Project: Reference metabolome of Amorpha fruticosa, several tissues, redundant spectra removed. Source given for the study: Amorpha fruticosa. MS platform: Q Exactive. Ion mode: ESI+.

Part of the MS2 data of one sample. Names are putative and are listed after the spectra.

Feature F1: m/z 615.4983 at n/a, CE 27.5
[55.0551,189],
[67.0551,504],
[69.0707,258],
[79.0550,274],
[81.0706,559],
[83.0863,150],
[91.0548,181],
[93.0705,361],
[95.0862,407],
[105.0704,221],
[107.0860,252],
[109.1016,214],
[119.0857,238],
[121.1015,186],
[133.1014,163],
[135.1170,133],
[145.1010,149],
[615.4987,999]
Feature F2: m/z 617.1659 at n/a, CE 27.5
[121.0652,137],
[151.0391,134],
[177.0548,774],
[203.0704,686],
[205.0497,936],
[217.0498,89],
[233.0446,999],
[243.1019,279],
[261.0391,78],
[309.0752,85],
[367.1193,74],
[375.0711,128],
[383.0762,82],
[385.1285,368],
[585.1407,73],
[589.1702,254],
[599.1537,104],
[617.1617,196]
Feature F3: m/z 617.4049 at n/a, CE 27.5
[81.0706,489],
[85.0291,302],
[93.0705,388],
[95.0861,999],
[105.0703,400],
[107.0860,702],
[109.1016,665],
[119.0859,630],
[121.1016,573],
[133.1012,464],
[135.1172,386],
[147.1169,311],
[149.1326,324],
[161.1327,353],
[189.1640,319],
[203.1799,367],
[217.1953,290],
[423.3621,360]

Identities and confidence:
F1 (615.4983): Ion C39H67O5+, likely [M+H]+ of C39H66O5; structure open. Confidence 0.95.
Peaks:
  55.0551: C4H7+
  67.0551: C5H7+
  69.0707: C5H9+
  79.0550: C6H7+
  81.0706: C6H9+
  83.0863: C6H11+
  91.0548: C7H7+
  93.0705: C7H9+
  95.0862: C7H11+
  105.0704: C8H9+
  107.0860: C8H11+
  109.1016: C8H13+
  119.0857: C9H11+
  121.1015: C9H13+
  133.1014: C10H13+
  135.1170: C10H15+
  145.1010: C11H13+
  615.4987: precursor
F2 (617.1659): Ion C33H29O12+, likely [M+H]+ of C33H28O12; structure open. Confidence 0.84.
Peaks:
  121.0652: C8H9O+
  151.0391: C8H7O3+
  177.0548: C10H9O3+
  203.0704: C12H11O3+
  205.0497: C11H9O4+
  217.0498: C12H9O4+
  233.0446: C12H9O5+
  243.1019: C15H15O3+
  261.0391: C13H9O6+
  309.0752: C18H13O5+
  375.0711: C18H15O9+
  383.0762: C20H15O8+
  385.1285: C21H21O7+
  585.1407: C32H25O11+ loss of CH4O
  589.1702: C32H29O11+ loss of CO
  617.1617: precursor
F3 (617.4049): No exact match. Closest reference: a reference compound, CC(=O)OCC1(C)C(OC(C)=O)CCC2(C)CC3CCC4=C(CC(=O)C5C4(C)CCC(OC(C)=O)C5(C)C)CC3(C)CC21 ([M+H]+ 599.3942), shifted by +18.0106 (+H2O). 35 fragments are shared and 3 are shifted. That gives C36H57O8+. Suggests water added: a hydrated form, or a less dehydrated ion of the same compound.
Peaks:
  81.0706: C6H9+
  85.0291: C4H5O2+
  93.0705: C7H9+
  95.0861: C7H11+
  105.0703: C8H9+
  107.0860: C8H11+
  109.1016: C8H13+
  119.0859: C9H11+
  121.1016: C9H13+
  133.1012: C10H13+
  135.1172: C10H15+
  147.1169: C11H15+
  149.1326: C11H17+
  161.1327: C12H17+
  189.1640: C14H21+
  203.1799: C15H23+
  217.1953: C16H25+
  423.3621: C30H47O+
